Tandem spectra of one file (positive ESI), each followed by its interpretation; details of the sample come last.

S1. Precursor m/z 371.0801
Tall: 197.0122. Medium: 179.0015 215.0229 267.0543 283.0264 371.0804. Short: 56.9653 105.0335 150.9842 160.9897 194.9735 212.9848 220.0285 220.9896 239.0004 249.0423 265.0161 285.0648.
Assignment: No confident match or formula. Observed at 3.1 min.

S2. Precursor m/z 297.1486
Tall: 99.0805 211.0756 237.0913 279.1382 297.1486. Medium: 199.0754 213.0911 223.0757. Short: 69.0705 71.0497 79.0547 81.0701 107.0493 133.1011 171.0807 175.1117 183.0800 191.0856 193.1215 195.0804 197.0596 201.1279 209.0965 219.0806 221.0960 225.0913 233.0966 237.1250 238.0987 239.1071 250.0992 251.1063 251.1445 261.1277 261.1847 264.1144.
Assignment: The ion is C19H21O3+. Observed at 3.1 min.
Fragment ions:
- 297.1486 = C19H21O3+ precursor
- 279.1382 = C19H19O2+ loss of H2O
- 261.1277 = C19H17O+ loss of 2 H2O
- 251.1063 = C17H15O2+ loss of C2H6O
- 237.0913 = C16H13O2+ loss of C3H8O
- 233.0966 = C17H13O+ loss of C2H8O2
- 225.0913 = C15H13O2+ loss of C4H8O
- 223.0757 = C15H11O2+ loss of C4H10O
- 221.0960 = C16H13O+ loss of C3H8O2
- 219.0806 = C16H11O+ loss of C3H10O2
- 213.0911 = C14H13O2+ loss of C5H8O
- 211.0756 = C14H11O2+ loss of C5H10O
- 209.0965 = C15H13O+ loss of C4H8O2
- 199.0754 = C13H11O2+ loss of C6H10O
- 197.0596 = C13H9O2+ loss of C6H12O
- 195.0804 = C14H11O+ loss of C5H10O2
- 183.0800 = C13H11O+ loss of C6H10O2
- 175.1117 = C12H15O+ loss of C7H6O2
- 133.1011 = C10H13+ loss of C9H8O3
- 99.0805 = C6H11O+ loss of C13H10O2
- 81.0701 = C6H9+

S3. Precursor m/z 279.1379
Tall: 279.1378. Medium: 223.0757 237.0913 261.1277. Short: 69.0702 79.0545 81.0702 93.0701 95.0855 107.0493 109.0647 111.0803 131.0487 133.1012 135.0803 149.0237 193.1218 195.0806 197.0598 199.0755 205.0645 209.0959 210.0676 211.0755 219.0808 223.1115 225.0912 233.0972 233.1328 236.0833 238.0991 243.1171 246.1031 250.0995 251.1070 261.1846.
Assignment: The ion is C19H19O2+. Observed at 3.1 min.
Fragment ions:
- 279.1378 = C19H19O2+ precursor
- 261.1277 = C19H17O+ loss of H2O
- 251.1070 = C17H15O2+ loss of C2H4
- 250.0995 = C17H14O2+•
- 238.0991 = C16H14O2+•
- 237.0913 = C16H13O2+ loss of C3H6
- 233.1328 = C18H17+ loss of CH2O2
- 233.0972 = C17H13O+ loss of C2H6O
- 225.0912 = C15H13O2+ loss of C4H6
- 223.1115 = C16H15O+ loss of C3H4O
- 223.0757 = C15H11O2+ loss of C4H8
- 219.0808 = C16H11O+ loss of C3H8O
- 211.0755 = C14H11O2+ loss of C5H8
- 209.0959 = C15H13O+ loss of C4H6O
- 205.0645 = C15H9O+ loss of C4H10O
- 199.0755 = C13H11O2+ loss of C6H8
- 197.0598 = C13H9O2+ loss of C6H10
- 195.0806 = C14H11O+ loss of C5H8O
- 133.1012 = C10H13+ loss of C9H6O2
- 111.0803 = C7H11O+ loss of C12H8O
- 107.0493 = C7H7O+ loss of C12H12O
- 95.0855 = C7H11+ loss of C12H8O2
- 93.0701 = C7H9+ loss of C12H10O2
- 81.0702 = C6H9+ loss of C13H10O2
- 79.0545 = C6H7+
- 69.0702 = C5H9+

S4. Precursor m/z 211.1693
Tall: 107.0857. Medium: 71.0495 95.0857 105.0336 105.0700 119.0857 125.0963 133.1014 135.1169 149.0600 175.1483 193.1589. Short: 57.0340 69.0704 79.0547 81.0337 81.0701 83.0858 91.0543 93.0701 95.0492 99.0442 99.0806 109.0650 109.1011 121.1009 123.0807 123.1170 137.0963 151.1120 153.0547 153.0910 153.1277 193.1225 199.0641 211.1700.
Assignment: C13H23O2+; most likely C13H22O2 as [M+H]+. No structure assigned. Observed at 3.1 min.
Chance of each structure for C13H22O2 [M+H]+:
- CC(=O)CCC=C(C)CCC(=O)C(C)C (in silico) 0.09
- C=C1CCC(O)C(C)(C)C1CCC(C)=O 0.07
- 4-(4-hydroxy-2,6,6-trimethylcyclohexen-1-yl)butan-2-one, CC(=O)CCC1=C(C)CC(O)CC1(C)C 0.04
- something else 0.80
Fragment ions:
- 211.1700 = C13H23O2+ precursor
- 193.1589 = C13H21O+ loss of H2O
- 175.1483 = C13H19+ loss of 2 H2O
- 153.1277 = C10H17O+ loss of C3H6O
- 153.0910 = C9H13O2+ loss of C4H10
- 151.1120 = C10H15O+ loss of C3H8O
- 137.0963 = C9H13O+ loss of C4H10O
- 135.1169 = C10H15+ loss of C3H8O2
- 133.1014 = C10H13+ loss of C3H10O2
- 125.0963 = C8H13O+ loss of C5H10O
- 123.1170 = C9H15+ loss of C4H8O2
- 123.0807 = C8H11O+ loss of C5H12O
- 121.1009 = C9H13+ loss of C4H10O2
- 109.1011 = C8H13+ loss of C5H10O2
- 109.0650 = C7H9O+ loss of C6H14O
- 107.0857 = C8H11+ loss of C5H12O2
- 105.0700 = C8H9+ loss of C5H14O2
- 99.0806 = C6H11O+ loss of C7H12O
- 99.0442 = C5H7O2+ loss of C8H16
- 95.0857 = C7H11+ loss of C6H12O2
- 95.0492 = C6H7O+ loss of C7H16O
- 93.0701 = C7H9+ loss of C6H14O2
- 91.0543 = C7H7+ loss of C6H16O2
- 83.0858 = C6H11+ loss of C7H12O2
- 81.0701 = C6H9+ loss of C7H14O2
- 81.0337 = C5H5O+ loss of C8H18O
- 79.0547 = C6H7+ loss of C7H16O2
- 71.0495 = C4H7O+ loss of C9H16O
- 69.0704 = C5H9+ loss of C8H14O2
- 57.0340 = C3H5O+ loss of C10H18O

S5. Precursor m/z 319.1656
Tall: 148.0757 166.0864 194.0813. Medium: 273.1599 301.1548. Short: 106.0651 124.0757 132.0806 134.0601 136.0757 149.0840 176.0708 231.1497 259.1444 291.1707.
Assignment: C17H23N2O4+; most likely C17H22N2O4 as [M+H]+. No structure assigned. Observed at 3.2 min.
Fragment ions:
- 301.1548 = C17H21N2O3+ loss of H2O
- 291.1707 = C16H23N2O3+ loss of CO
- 273.1599 = C16H21N2O2+ loss of CH2O2
- 231.1497 = C14H19N2O+ loss of C3H4O3
- 194.0813 = C10H12NO3+ loss of C7H11NO
- 176.0708 = C10H10NO2+ loss of C7H13NO2
- 166.0864 = C9H12NO2+ loss of C8H11NO2
- 148.0757 = C9H10NO+ loss of C8H13NO3
- 124.0757 = C7H10NO+ loss of C10H13NO3

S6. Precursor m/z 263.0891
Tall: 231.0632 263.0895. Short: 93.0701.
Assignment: C12H16NaO5+; most likely C12H16O5 as [M+Na]+. No structure assigned. Observed at 3.2 min.
Fragment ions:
- 263.0895 = C12H16NaO5+ precursor
- 231.0632 = C11H12NaO4+ loss of CH4O

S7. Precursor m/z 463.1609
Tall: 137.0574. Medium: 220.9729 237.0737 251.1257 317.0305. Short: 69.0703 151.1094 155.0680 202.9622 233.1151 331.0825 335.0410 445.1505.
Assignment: No confident match or formula. Observed at 3.2 min.

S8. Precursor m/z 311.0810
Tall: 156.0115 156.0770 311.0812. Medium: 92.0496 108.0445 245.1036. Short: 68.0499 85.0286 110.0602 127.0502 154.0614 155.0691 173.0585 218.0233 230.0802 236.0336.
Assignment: Neutral formula C12H14N4O4S ([M+H]+); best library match Sulfadimethoxine, SMILES COc1cc(NS(=O)(=O)c2ccc(N)cc2)nc(OC)n1. Alternative with the same formula: Sulfadoxine (COc1ncnc(NS(=O)(=O)c2ccc(N)cc2)c1OC). (Benzenoids / Benzene and substituted derivatives). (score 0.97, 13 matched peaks). Observed at 3.2 min.
Fragment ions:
- 311.0812 = C12H15N4O4S+ precursor
- 245.1036 = C12H13N4O2+ loss of H2O2S
- 218.0233 = C6H8N3O4S+ loss of C6H7N
- 156.0770 = C6H10N3O2+ loss of C6H5NO2S
- 156.0115 = C6H6NO2S+ loss of C6H9N3O2
- 154.0614 = C6H8N3O2+ loss of C6H7NO2S
- 127.0502 = C5H7N2O2+ loss of C7H8N2O2S
- 110.0602 = C6H8NO+
- 108.0445 = C6H6NO+
- 92.0496 = C6H6N+

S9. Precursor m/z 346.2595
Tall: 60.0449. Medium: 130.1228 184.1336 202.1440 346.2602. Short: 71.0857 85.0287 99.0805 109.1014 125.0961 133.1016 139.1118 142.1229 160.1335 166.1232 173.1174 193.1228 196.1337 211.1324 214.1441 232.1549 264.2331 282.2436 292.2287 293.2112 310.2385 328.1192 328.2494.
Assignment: Formula only (level 4): C18H35NO5, [M+H]+. Observed at 3.3 min.
Fragment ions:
- 346.2602 = C18H36NO5+ precursor
- 328.2494 = C18H34NO4+ loss of H2O
- 310.2385 = C18H32NO3+ loss of 2 H2O
- 293.2112 = C18H29O3+ loss of 2 H2O + NH3
- 232.1549 = C11H22NO4+ loss of C7H14O
- 214.1441 = C11H20NO3+ loss of C7H16O2
- 202.1440 = C10H20NO3+ loss of C8H16O2
- 184.1336 = C10H18NO2+ loss of C8H18O3
- 173.1174 = C9H17O3+ loss of C9H19NO2
- 166.1232 = C10H16NO+ loss of C8H20O4
- 160.1335 = C8H18NO2+ loss of C10H18O3
- 142.1229 = C8H16NO+
- 139.1118 = C9H15O+
- 130.1228 = C7H16NO+
- 99.0805 = C6H11O+
- 60.0449 = C2H6NO+

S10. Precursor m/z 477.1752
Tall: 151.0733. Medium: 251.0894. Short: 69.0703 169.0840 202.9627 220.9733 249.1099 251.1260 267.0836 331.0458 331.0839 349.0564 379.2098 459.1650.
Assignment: Unassigned. Observed at 3.3 min.

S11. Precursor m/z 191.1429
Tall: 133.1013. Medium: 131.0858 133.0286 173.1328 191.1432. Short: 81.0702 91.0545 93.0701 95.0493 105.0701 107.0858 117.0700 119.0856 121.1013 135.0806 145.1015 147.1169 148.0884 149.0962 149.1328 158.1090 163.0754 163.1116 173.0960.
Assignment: The ion is C13H19O+. Observed at 3.4 min.
Fragment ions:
- 191.1432 = C13H19O+ precursor
- 173.1328 = C13H17+ loss of H2O
- 149.1328 = C11H17+ loss of C2H2O
- 149.0962 = C10H13O+ loss of C3H6
- 147.1169 = C11H15+ loss of C2H4O
- 145.1015 = C11H13+ loss of C2H6O
- 135.0806 = C9H11O+ loss of C4H8
- 133.1013 = C10H13+ loss of C3H6O
- 131.0858 = C10H11+ loss of C3H8O
- 121.1013 = C9H13+ loss of C4H6O
- 119.0856 = C9H11+ loss of C4H8O
- 107.0858 = C8H11+ loss of C5H8O
- 105.0701 = C8H9+ loss of C5H10O
- 93.0701 = C7H9+ loss of C6H10O

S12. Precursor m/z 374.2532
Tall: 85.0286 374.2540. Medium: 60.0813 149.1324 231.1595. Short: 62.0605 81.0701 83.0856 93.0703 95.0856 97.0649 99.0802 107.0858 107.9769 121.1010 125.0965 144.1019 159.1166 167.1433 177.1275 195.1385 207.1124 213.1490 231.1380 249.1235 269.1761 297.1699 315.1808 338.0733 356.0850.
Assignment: acylcarnitine; CAR 12:1;O2; C19H35NO6; [M+H]+. Observed at 3.4 min.
Fragment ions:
- 374.2540 = C19H36NO6+ precursor
- 315.1808 = C16H27O6+ loss of C3H9N
- 297.1699 = C16H25O5+ loss of C3H11NO
- 269.1761 = C15H25O4+ loss of C4H11NO2
- 231.1595 = C12H23O4+ loss of C7H13NO2
- 213.1490 = C12H21O3+ loss of C7H15NO3
- 195.1385 = C12H19O2+ loss of C7H17NO4
- 167.1433 = C11H19O+
- 149.1324 = C11H17+
- 144.1019 = C7H14NO2+
- 85.0286 = C4H5O2+
- 60.0813 = C3H10N+

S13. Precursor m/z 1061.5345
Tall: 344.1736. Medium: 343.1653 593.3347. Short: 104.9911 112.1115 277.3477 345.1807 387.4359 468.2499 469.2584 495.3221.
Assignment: Unknown. Observed at 3.4 min.

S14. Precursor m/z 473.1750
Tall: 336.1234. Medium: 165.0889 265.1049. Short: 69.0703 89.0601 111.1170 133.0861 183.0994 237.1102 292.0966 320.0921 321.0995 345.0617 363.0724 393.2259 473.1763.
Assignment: No confident match or formula. Observed at 3.5 min.

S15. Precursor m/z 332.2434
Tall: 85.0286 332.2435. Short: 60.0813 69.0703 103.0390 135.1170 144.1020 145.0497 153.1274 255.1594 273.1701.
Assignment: Fragments are those of a acylcarnitine. Mass fits CAR 10:0;O, C17H33NO5, as [M+H]+. Observed at 3.5 min.
Fragment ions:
- 332.2435 = C17H34NO5+ precursor
- 153.1274 = C10H17O+ loss of C7H17NO4
- 145.0497 = C6H9O4+ loss of C11H25NO
- 103.0390 = C4H7O3+
- 85.0286 = C4H5O2+
- 60.0813 = C3H10N+

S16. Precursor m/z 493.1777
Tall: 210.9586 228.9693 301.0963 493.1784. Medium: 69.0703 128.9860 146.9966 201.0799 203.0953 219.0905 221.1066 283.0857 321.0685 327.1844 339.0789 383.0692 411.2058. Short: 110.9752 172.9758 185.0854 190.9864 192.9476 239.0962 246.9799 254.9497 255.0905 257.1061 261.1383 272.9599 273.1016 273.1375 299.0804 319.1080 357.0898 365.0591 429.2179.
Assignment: No confident match or formula. Observed at 3.5 min.

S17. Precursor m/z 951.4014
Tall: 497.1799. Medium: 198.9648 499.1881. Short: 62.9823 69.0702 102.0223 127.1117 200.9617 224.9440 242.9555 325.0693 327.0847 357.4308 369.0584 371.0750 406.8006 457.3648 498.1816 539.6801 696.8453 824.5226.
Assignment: No annotation. Observed at 3.5 min.

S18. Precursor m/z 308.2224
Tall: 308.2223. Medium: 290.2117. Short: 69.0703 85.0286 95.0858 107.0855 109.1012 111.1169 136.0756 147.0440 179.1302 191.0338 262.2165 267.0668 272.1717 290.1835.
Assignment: C18H30NO3+; most likely C18H29NO3 as [M+H]+. No structure assigned. Observed at 3.6 min.
Chance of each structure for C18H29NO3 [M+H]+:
- 1-hydroxy-12-(5-hydroxy-6-methylpyridin-2-yl)dodecan-6-one, Cc1nc(CCCCCCC(=O)CCCCCO)ccc1O 0.06
- 12-(4-hydroxyanilino)dodecanoic acid, O=C(O)CCCCCCCCCCCNc1ccc(O)cc1 0.04
- O=C(O)CC1(CN2CC3(CCCCC3)CC2=O)CCCCC1 0.03
- something else 0.87
Fragment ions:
- 308.2223 = C18H30NO3+ precursor
- 290.2117 = C18H28NO2+ loss of H2O
- 262.2165 = C17H28NO+ loss of CH2O2
- 111.1169 = C8H15+ loss of C10H15NO3
- 69.0703 = C5H9+

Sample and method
Species: Homo sapiens
MS platform: Q Exactive
Preparation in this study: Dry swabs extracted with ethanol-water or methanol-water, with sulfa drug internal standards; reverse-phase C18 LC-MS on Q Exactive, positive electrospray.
Sample: material: feces swab; clinical group: Staphylococcus aureus device infection; treatment: bacteriophage therapy with antibiotics; extract: ethanol-water (9:1); time: day 5; method: C18 reverse phase, positive ESI, Q Exactive
Title: Bacteriophage
Repository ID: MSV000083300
